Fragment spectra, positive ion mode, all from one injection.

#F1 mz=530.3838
- (89.061 30)
- (100.113 23)
- (105.071 999) (C8H9+)
- (106.074 94)
- (119.086 23)
- (159.117 21)
- (161.133 22)
- (199.148 21)
- (209.134 22)
- (213.164 63) (C16H21+)
- (227.179 38)
- (241.195 24)
- (313.194 21)
- (319.242 61)
- (331.205 31)
- (337.252 144) (C24H33O+ (loss of C8H19NO4))
- (338.257 41)
- (349.216 53)
- (351.232 22)
- (355.264 32)
- (441.296 94)
- (442.299 32)
- (459.326 878) (C32H43O2+ (loss of H9NO3))
- (460.329 332)
- (461.332 47)
- (477.336 69) (C32H45O3+ (loss of 2 H2O + NH3))
- (478.339 25)
Ion C32H52NO5+, likely [M+NH4]+ of C32H48O5; structure open. Class: Steroids and steroid derivatives. Elutes at 940 s.
Chance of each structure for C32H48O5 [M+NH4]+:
- Cc1ccc(COC(=O)CCC(C)C2CCC3C4C(O)CC5CC(O)CCC5(C)C4CC(O)C23C)cc1: 0.17
- CC(CCC(=O)OCCc1ccccc1)C1CCC2C3C(O)CC4CC(O)CCC4(C)C3CC(O)C12C (in silico): 0.09
- other: 0.74

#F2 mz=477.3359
- (71.087 32)
- (87.045 74) (C4H7O2+)
- (89.061 113)
- (100.113 56)
- (105.071 999) (C8H9+)
- (106.074 85)
- (119.086 22)
- (133.087 55)
- (213.164 37)
- (227.179 26)
- (241.195 21)
- (319.242 25)
- (337.252 50) (C24H33O+ (loss of C8H12O2))
- (376.260 25)
- (459.326 171) (C32H43O2+ (loss of H2O))
- (460.329 65)
Best ion formula, uncertain: C32H45O3+. Elutes at 940 s.

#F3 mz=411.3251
- (57.071 138) (C4H9+)
- (81.071 129) (C6H9+)
- (89.061 120)
- (95.086 151) (C7H11+)
- (100.113 172)
- (101.061 295) (C5H9O2+)
- (105.071 164) (C8H9+)
- (107.086 153) (C8H11+)
- (109.102 98) (C8H13+)
- (115.076 105) (C6H11O2+)
- (119.086 105) (C9H11+)
- (133.102 125) (C10H13+)
- (135.117 86) (C10H15+)
- (145.102 142) (C11H13+)
- (147.117 152) (C11H15+)
- (159.117 215) (C12H15+)
- (161.133 112) (C12H17+)
- (175.149 70) (C13H19+)
- (185.133 102) (C14H17+)
- (199.149 161) (C15H19+)
- (209.133 107) (C16H17+)
- (211.149 199) (C16H19+)
- (213.164 286) (C16H21+ (loss of C12H22O2))
- (215.180 78) (C16H23+ (loss of C12H20O2))
- (227.144 131) (C16H19O+ (loss of C12H24O))
- (227.179 190) (C17H23+ (loss of C11H20O2))
- (229.159 74) (C16H21O+ (loss of C12H22O))
- (241.195 131) (C18H25+ (loss of C10H18O2))
- (245.154 217) (C16H21O2+ (loss of C12H22))
- (317.249 70) (C21H33O2+ (loss of C7H10))
- (319.243 184)
- (337.253 345) (C24H33O+ (loss of C4H10O))
- (338.255 103)
- (355.263 228) (C24H35O2+ (loss of C4H8))
- (356.264 79)
- (411.326 999) (precursor)
Ion formula C28H43O2+; adduct and structure open. Another ion of the same compound would help confirm this. Elutes at 942 s.

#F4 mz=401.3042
- (69.071 91) (C5H9+)
- (81.071 240) (C6H9+)
- (83.086 107) (C6H11+)
- (89.061 125)
- (95.086 388) (C7H11+)
- (101.060 124) (C5H9O2+)
- (107.086 102) (C8H11+)
- (109.102 413) (C8H13+)
- (115.076 300) (C6H11O2+)
- (121.102 139) (C9H13+)
- (123.118 176) (C9H15+)
- (129.092 85) (C7H13O2+)
- (133.087 94)
- (135.117 123) (C10H15+)
- (143.071 115)
- (145.101 110) (C11H13+)
- (149.133 170) (C11H17+)
- (159.117 191) (C12H15+)
- (161.133 86) (C12H17+)
- (163.148 97) (C12H19+)
- (185.133 81) (C14H17+)
- (199.149 189) (C15H19+)
- (205.196 346) (C15H25+ (loss of C11H16O3))
- (206.199 87)
- (209.133 216) (C16H17+ (loss of C10H24O3))
- (211.149 161) (C16H19+ (loss of C10H22O3))
- (213.164 155) (C16H21+ (loss of C10H20O3))
- (227.143 345) (C16H19O+ (loss of C10H22O2))
- (227.178 100)
- (229.159 80) (C16H21O+ (loss of C10H20O2))
- (311.295 96)
- (319.242 227) (C24H31+ (loss of C2H10O3))
- (337.253 281) (C24H33O+ (loss of C2H8O2))
- (338.257 74)
- (383.295 999) (C26H39O2+ (loss of H2O))
- (384.298 309)
Ion formula C26H41O3+; adduct and structure open. Class: Steroids and steroid derivatives. Elutes at 943 s.

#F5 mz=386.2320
- (57.071 60) (C4H9+)
- (67.055 27)
- (69.071 20)
- (71.087 26)
- (73.029 26)
- (81.071 34)
- (83.086 25)
- (87.045 44) (C4H7O2+)
- (89.061 250)
- (95.086 44) (C7H11+)
- (100.113 20)
- (107.050 999) (C7H7O+)
- (107.086 22)
- (108.053 76)
- (109.102 39)
- (111.045 22)
- (119.086 44) (C9H11+)
- (121.102 20)
- (129.055 50) (C6H9O3+)
- (133.086 153)
- (135.045 57) (C8H7O2+)
- (135.118 22)
- (149.133 24)
- (163.112 125) (C11H15O+)
- (177.113 39)
- (191.107 341) (C12H15O2+ (loss of C11H17NO2))
- (192.111 42)
- (201.091 36)
- (229.086 210) (C14H13O3+ (loss of C9H19NO))
- (230.090 33)
- (257.080 38)
- (285.149 26)
- (384.296 32)
Ion C23H32NO4+, likely [M+NH4]+ of C23H28O4; structure open. Class: Benzene and substituted derivatives. Elutes at 946 s.
Chance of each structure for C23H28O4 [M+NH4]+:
- CC(C)(C)c1cc(C=O)cc(Cc2cc(C=O)cc(C(C)(C)C)c2O)c1O: 0.10
- CC(C)(C)c1cc(Cc2cc(C=O)c(O)c(C(C)(C)C)c2)cc(C=O)c1O: 0.05
- other: 0.85

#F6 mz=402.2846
- (55.055 88)
- (57.071 158)
- (69.071 196) (C5H9+)
- (71.086 110) (C5H11+)
- (73.029 107) (C3H5O2+)
- (73.066 130) (C4H9O+)
- (81.071 600) (C6H9+)
- (83.086 351) (C6H11+)
- (85.066 117) (C5H9O+)
- (87.045 134) (C4H7O2+)
- (89.061 176)
- (95.086 780) (C7H11+)
- (96.090 82)
- (97.102 184) (C7H13+)
- (99.081 91) (C6H11O+)
- (100.113 126)
- (105.070 140) (C8H9+)
- (107.086 133) (C8H11+)
- (109.102 954) (C8H13+)
- (110.105 99)
- (115.076 229) (C6H11O2+)
- (119.086 100) (C9H11+)
- (121.102 143) (C9H13+)
- (123.117 288) (C9H15+)
- (129.055 154) (C6H9O3+)
- (133.086 136)
- (143.071 999)
- (149.024 90) (C8H5O3+)
- (149.133 96) (C11H17+)
- (163.148 133) (C12H19+)
- (165.164 358) (C12H21+)
- (181.159 140) (C12H21O+)
- (183.175 110) (C12H23O+)
- (259.181 300)
- (283.263 92) (C18H35O2+ (loss of C3H5NO4))
- (311.294 84) (C20H39O2+ (loss of CHNO4))
Ion C21H40NO6+, likely [M+NH4]+ of C21H36O6; structure open. Elutes at 937 s.

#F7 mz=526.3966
- (57.071 50)
- (71.087 95) (C5H11+)
- (73.066 27)
- (85.102 92) (C6H13+)
- (87.045 999) (C4H7O2+)
- (88.048 39)
- (89.061 165) (C4H9O2+)
- (131.071 20)
- (133.087 35)
- (227.143 24)
- (319.243 24)
- (337.253 49)
- (338.256 30)
- (383.294 185)
- (384.298 142)
- (385.303 25)
- (411.327 24)
Ion C26H56NO9+, likely [M+NH4]+ of C26H52O9; structure open. Elutes at 948 s.
Chance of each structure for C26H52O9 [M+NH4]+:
- CCCCCCCCCCOCCOCCOCCOCCOCCOCCOCCOC(C)=O: 0.50
- other: 0.50

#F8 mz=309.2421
- (59.050 101) (C3H7O+)
- (67.055 47) (C5H7+)
- (69.071 148) (C5H9+)
- (73.066 72)
- (81.071 165) (C6H9+)
- (83.086 51) (C6H11+)
- (93.071 78) (C7H9+)
- (95.086 229) (C7H11+)
- (101.060 77) (C5H9O2+)
- (105.071 195) (C8H9+)
- (107.086 162) (C8H11+)
- (109.102 622) (C8H13+)
- (110.105 59)
- (111.081 70) (C7H11O+ (loss of C12H22O2))
- (115.075 49) (C6H11O2+ (loss of C13H22O))
- (119.086 386) (C9H11+ (loss of C10H22O3))
- (121.102 491) (C9H13+ (loss of C10H20O3))
- (123.081 71) (C8H11O+ (loss of C11H22O2))
- (123.117 49) (C9H15+ (loss of C10H18O3))
- (127.076 88) (C7H11O2+ (loss of C12H22O))
- (133.102 101) (C10H13+ (loss of C9H20O3))
- (135.117 103) (C10H15+ (loss of C9H18O3))
- (145.102 80) (C11H13+ (loss of C8H20O3))
- (149.133 79) (C11H17+ (loss of C8H16O3))
- (151.112 80) (C10H15O+ (loss of C9H18O2))
- (159.117 120) (C12H15+ (loss of C7H18O3))
- (161.133 999) (C12H17+ (loss of C7H16O3))
- (162.136 148)
- (163.112 63) (C11H15O+ (loss of C8H18O2))
- (173.133 95)
- (177.164 169) (C13H21+ (loss of C6H12O3))
- (179.143 247) (C12H19O+ (loss of C7H14O2))
- (201.164 162)
- (209.118 49) (C12H17O3+ (loss of C7H16))
- (219.175 57) (C15H23O+ (loss of C4H10O2))
- (237.111 78)
Ion formula C19H33O3+; adduct and structure open. Elutes at 939 s.

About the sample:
Sample origin: Fusarium fujikuroi
MS platform: Q Exactive
Material: culture extract
Medium: high-nitrogen ICI medium (60 mM NH4NO3)
Treatment: unconditioned medium control
Dataset: Fusarium
